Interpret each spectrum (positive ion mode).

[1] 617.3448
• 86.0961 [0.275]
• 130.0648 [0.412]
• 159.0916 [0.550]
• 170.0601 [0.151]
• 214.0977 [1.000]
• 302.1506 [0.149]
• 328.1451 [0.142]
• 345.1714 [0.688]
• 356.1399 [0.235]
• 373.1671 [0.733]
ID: C34H45N6O5+; most likely C34H44N6O5 as [M+H]+. No structure assigned. Likely class: Polypeptides. tR 6.9 min.
Assigned peaks: 373.1671: C22H21N4O2+ | 356.1399: C22H18N3O2+ | 345.1714: C21H21N4O+ | 328.1451: C21H18N3O+ | 302.1506: C16H20N3O3+ | 214.0977: C12H12N3O+ | 170.0601: C11H8NO+ | 159.0916: C10H11N2+ | 130.0648: C9H8N+ | 86.0961: C5H12N+

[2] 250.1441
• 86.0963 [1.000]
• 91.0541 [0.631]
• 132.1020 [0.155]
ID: Composition C14H20NO3+; not identified further. tR 6.9 min.
Assigned peaks: 132.1020: C6H14NO2+ | 91.0541: C7H7+ | 86.0963: C5H12N+

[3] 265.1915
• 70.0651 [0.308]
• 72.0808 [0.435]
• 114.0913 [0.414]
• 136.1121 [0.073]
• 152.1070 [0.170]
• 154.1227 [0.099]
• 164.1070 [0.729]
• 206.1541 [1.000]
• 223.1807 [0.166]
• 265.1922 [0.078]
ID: Composition C15H25N2O2+; not identified further. tR 6.8 min.
Assigned peaks: 265.1922: C15H25N2O2+ precursor | 223.1807: C13H23N2O+ (C2H2O lost) | 206.1541: C13H20NO+ (C2H5NO lost) | 164.1070: C10H14NO+ | 154.1227: C9H16NO+ | 152.1070: C9H14NO+ | 136.1121: C9H14N+ | 114.0913: C6H12NO+ | 72.0808: C4H10N+ | 70.0651: C4H8N+

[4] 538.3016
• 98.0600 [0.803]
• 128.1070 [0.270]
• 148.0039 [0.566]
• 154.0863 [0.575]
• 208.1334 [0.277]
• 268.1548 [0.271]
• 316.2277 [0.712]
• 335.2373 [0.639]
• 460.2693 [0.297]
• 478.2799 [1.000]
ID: C28H44NO9+; most likely C28H43NO9 as [M+H]+. No structure assigned. tR 6.9 min.
Assigned peaks: 478.2799: C26H40NO7+ (C2H4O2 lost) | 460.2693: C26H38NO6+ (C2H6O3 lost) | 316.2277: C20H30NO2+ | 268.1548: C14H22NO4+ | 208.1334: C12H18NO2+ | 154.0863: C8H12NO2+ | 128.1070: C7H14NO+ | 98.0600: C5H8NO+
Candidates for C28H43NO9 [M+H]+, with the chance of each: 0.06 CC(=O)OC(C)C=CC(=O)NC1CC(C)C(CC=C(C)C=CC2CC(O)(CO)CC(CC(=O)O)O2)OC1C (in silico) | 0.06 CCC(=O)OC(C)C=CC(=O)NC1CC(C)C(CC=C(C)C=CC2OC(C)(O)C(O)C3(CO3)C2O)OC1C | 0.04 CC(=O)OC(C)C=CC(=O)NC1CC(C)C(CC=C(C)C=CC2OC(CC(=O)O)CC(CO)C2O)OC1C | 0.84 not listed

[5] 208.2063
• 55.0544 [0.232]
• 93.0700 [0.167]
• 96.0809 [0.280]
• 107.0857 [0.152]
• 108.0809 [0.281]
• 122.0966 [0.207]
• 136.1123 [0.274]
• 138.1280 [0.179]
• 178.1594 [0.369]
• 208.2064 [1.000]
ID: Composition C14H26N+; not identified further. tR 6.8 min.
Assigned peaks: 208.2064: C14H26N+ precursor | 178.1594: C12H20N+ (C2H6 lost) | 138.1280: C9H16N+ (C5H10 lost) | 136.1123: C9H14N+ (C5H12 lost) | 122.0966: C8H12N+ (C6H14 lost) | 108.0809: C7H10N+ | 107.0857: C8H11+ | 96.0809: C6H10N+ | 93.0700: C7H9+ | 55.0544: C4H7+

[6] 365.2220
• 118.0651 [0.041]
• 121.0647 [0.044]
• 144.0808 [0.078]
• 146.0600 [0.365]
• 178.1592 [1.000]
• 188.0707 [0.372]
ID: Composition C23H29N2O2+; not identified further. tR 6.6 min.
Assigned peaks: 188.0707: C11H10NO2+ | 178.1592: C12H20N+ | 146.0600: C9H8NO+ | 144.0808: C10H10N+ | 121.0647: C8H9O+ | 118.0651: C8H8N+

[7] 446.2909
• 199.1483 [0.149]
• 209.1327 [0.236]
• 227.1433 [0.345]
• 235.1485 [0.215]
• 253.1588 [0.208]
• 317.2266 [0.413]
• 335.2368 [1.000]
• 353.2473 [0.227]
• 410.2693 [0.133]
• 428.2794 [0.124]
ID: Composition C26H40NO5+; not identified further. Likely class: Steroids and steroid derivatives. tR 6.7 min.
Assigned peaks: 428.2794: C26H38NO4+ (H2O lost) | 410.2693: C26H36NO3+ (2 H2O lost) | 353.2473: C24H33O2+ (C2H7NO3 lost) | 335.2368: C24H31O+ | 317.2266: C24H29+ | 253.1588: C18H21O+ | 235.1485: C18H19+ | 227.1433: C16H19O+ | 209.1327: C16H17+ | 199.1483: C15H19+

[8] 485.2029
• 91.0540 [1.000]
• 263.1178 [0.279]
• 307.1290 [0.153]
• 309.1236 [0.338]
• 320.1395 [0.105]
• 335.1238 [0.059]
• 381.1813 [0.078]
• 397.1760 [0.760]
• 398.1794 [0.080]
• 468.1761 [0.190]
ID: Composition C24H29N4O7+; not identified further. tR 6.8 min.
Assigned peaks: 468.1761: C24H26N3O7+ (NH3 lost) | 397.1760: C22H25N2O5+ (C2H4N2O2 lost) | 381.1813: C22H25N2O4+ | 335.1238: C16H19N2O6+ | 320.1395: C19H18N3O2+ | 309.1236: C18H17N2O3+ | 307.1290: C15H19N2O5+ | 263.1178: C17H15N2O+ | 91.0540: C7H7+

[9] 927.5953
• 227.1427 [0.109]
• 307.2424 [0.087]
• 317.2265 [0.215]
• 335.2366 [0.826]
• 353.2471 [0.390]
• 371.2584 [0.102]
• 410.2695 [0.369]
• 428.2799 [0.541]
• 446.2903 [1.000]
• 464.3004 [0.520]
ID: Composition C52H83N2O12+; not identified further. Likely class: Steroids and steroid derivatives. tR 6.7 min.
Assigned peaks: 464.3004: C26H42NO6+ | 446.2903: C26H40NO5+ | 428.2799: C26H38NO4+ | 410.2695: C26H36NO3+ | 371.2584: C24H35O3+ | 353.2471: C24H33O2+ | 335.2366: C24H31O+ | 317.2265: C24H29+ | 307.2424: C23H31+ | 227.1427: C16H19O+

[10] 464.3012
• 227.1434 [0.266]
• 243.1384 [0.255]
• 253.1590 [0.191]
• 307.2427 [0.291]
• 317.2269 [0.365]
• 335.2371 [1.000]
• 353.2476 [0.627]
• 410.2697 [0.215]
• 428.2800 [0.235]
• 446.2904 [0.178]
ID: Composition C26H42NO6+; not identified further. Likely class: Steroids and steroid derivatives. tR 6.7 min.
Assigned peaks: 446.2904: C26H40NO5+ (H2O lost) | 428.2800: C26H38NO4+ (2 H2O lost) | 410.2697: C26H36NO3+ (3 H2O lost) | 353.2476: C24H33O2+ | 335.2371: C24H31O+ | 317.2269: C24H29+ | 307.2427: C23H31+ | 253.1590: C18H21O+ | 243.1384: C16H19O2+ | 227.1434: C16H19O+

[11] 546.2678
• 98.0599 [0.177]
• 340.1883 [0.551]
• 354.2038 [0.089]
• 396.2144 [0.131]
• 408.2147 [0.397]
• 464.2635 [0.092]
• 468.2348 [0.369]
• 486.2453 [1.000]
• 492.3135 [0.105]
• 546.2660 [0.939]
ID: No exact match. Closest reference: a known compound, CC(=O)OC(C)C=CC(=O)NC1CC(C)C(CC=C(C)C=CC2OC(C)(O)CC3(CO3)C2O)OC1C ([M+Na]+ 530.2724), shifted by +15.9949 (+O). So [M+Na]+ of C27H41NO9. The scaffold is a hypothesis. tR 6.9 min.
Assigned peaks: 546.2660: C27H41NNaO9+ precursor | 486.2453: C25H37NNaO7+ (C2H4O2 lost) | 468.2348: C25H35NNaO6+ (C2H6O3 lost) | 396.2144: C22H31NNaO4+ | 354.2038: C20H29NNaO3+ | 340.1883: C19H27NNaO3+ | 98.0599: C5H8NO+

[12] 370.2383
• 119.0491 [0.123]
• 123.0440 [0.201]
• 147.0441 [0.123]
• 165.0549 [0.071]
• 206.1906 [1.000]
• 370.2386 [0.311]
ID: Composition C23H32NO3+; not identified further. tR 6.8 min.
Assigned peaks: 370.2386: C23H32NO3+ precursor | 206.1906: C14H24N+ | 165.0549: C9H9O3+ | 147.0441: C9H7O2+ | 123.0440: C7H7O2+ | 119.0491: C8H7O+

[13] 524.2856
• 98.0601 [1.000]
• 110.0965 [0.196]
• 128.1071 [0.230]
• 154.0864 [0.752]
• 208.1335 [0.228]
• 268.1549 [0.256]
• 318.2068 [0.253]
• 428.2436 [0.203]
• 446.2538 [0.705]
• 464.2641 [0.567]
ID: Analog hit: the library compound | CC(=O)OC(C)C=CC(=O)NC1CC(C)C(CC=C(C)C=CC2OC(C)(O)CC3(CO3)C2O)OC1C | [M+H-H2O]+ | delta +34.0055 | +H2O2. Ion formula C27H42NO9+. The scaffold is a hypothesis. tR 6.9 min.
Assigned peaks: 464.2641: C25H38NO7+ (C2H4O2 lost) | 446.2538: C25H36NO6+ (C2H6O3 lost) | 428.2436: C25H34NO5+ (C2H8O4 lost) | 318.2068: C19H28NO3+ | 268.1549: C14H22NO4+ | 208.1335: C12H18NO2+ | 154.0864: C8H12NO2+ | 128.1071: C7H14NO+ | 110.0965: C7H12N+ | 98.0601: C5H8NO+

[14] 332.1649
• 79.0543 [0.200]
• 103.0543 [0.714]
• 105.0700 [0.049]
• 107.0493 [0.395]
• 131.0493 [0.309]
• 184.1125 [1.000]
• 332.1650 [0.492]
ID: C22H22NO2+; most likely C22H22NO2 as [M]+. No structure assigned. Likely class: Phenylpropanoic acids. tR 6.7 min.
Assigned peaks: 332.1650: C22H22NO2+ precursor | 184.1125: C13H14N+ | 131.0493: C9H7O+ | 107.0493: C7H7O+ | 105.0700: C8H9+ | 103.0543: C8H7+ | 79.0543: C6H7+

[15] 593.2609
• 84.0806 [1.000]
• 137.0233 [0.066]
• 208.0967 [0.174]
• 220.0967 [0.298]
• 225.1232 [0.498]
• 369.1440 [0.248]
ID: Formula C34H35F3N2O4 ([M+H]+), rings plus double bonds: 17. No structure assigned. tR 6.9 min.
Assigned peaks: 369.1440: C26H19F2+ | 225.1232: C11H17N2O3+ | 220.0967: C12H14NO3+ | 208.0967: C11H14NO3+ | 137.0233: C7H5O3+ | 84.0806: C5H10N+

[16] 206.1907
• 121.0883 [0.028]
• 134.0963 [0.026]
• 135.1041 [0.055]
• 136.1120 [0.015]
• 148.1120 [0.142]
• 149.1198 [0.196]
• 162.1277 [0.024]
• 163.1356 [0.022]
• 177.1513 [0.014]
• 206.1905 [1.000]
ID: C14H24N+; most likely C14H23N as [M+H]+. No structure assigned. Likely class: Pyridines and derivatives. tR 6.7 min.
Assigned peaks: 206.1905: C14H24N+ precursor | 163.1356: C11H17N+• | 162.1277: C11H16N+ (C3H8 lost) | 149.1198: C10H15N+• | 148.1120: C10H14N+ (C4H10 lost) | 136.1120: C9H14N+ (C5H10 lost) | 135.1041: C9H13N+• | 134.0963: C9H12N+ (C5H12 lost) | 121.0883: C8H11N+•

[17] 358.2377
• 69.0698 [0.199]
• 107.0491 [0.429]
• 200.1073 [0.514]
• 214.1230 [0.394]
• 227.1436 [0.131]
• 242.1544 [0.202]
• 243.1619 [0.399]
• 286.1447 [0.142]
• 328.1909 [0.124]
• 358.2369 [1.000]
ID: Best formula C22H31NO3 as [M+H]+; not identified further. tR 6.8 min.
Assigned peaks: 358.2369: C22H32NO3+ precursor | 328.1909: C20H26NO3+ (C2H6 lost) | 286.1447: C17H20NO3+ (C5H12 lost) | 243.1619: C16H21NO+• | 242.1544: C16H20NO+ | 227.1436: C16H19O+ | 214.1230: C14H16NO+ | 200.1073: C13H14NO+ | 107.0491: C7H7O+ | 69.0698: C5H9+

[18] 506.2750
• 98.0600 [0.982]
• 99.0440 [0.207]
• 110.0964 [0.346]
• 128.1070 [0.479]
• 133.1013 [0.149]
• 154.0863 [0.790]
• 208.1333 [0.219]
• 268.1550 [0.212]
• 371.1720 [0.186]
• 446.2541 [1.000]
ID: C27H40NO8+; most likely C27H39NO8 as [M+H]+. No structure assigned. tR 6.8 min.
Assigned peaks: 446.2541: C25H36NO6+ (C2H4O2 lost) | 371.1720: C21H25NO5+• | 268.1550: C14H22NO4+ | 208.1333: C12H18NO2+ | 154.0863: C8H12NO2+ | 133.1013: C10H13+ | 128.1070: C7H14NO+ | 110.0964: C7H12N+ | 99.0440: C5H7O2+ | 98.0600: C5H8NO+

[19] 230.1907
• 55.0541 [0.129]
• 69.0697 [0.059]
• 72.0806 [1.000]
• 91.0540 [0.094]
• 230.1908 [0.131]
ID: Composition C16H24N+; not identified further. tR 6.7 min.
Assigned peaks: 230.1908: C16H24N+ precursor | 91.0540: C7H7+ | 72.0806: C4H10N+ | 69.0697: C5H9+ | 55.0541: C4H7+

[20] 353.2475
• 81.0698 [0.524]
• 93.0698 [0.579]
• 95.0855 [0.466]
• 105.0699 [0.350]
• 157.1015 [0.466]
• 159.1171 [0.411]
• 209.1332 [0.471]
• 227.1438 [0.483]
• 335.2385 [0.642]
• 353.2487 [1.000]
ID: Best ion formula, uncertain: C24H33O2+. tR 6.7 min.
Assigned peaks: 353.2487: C24H33O2+ precursor | 335.2385: C24H31O+ (H2O lost) | 227.1438: C16H19O+ | 209.1332: C16H17+ | 159.1171: C12H15+ | 157.1015: C12H13+ | 105.0699: C8H9+ | 95.0855: C7H11+ | 93.0698: C7H9+ | 81.0698: C6H9+

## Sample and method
Organism or sample type: Burkholderia
Acquired on: Orbitrap ID-X
This injection: method: Orbitrap ID-X LC-MS/MS; medium: 2S4G; extract: butanol
Data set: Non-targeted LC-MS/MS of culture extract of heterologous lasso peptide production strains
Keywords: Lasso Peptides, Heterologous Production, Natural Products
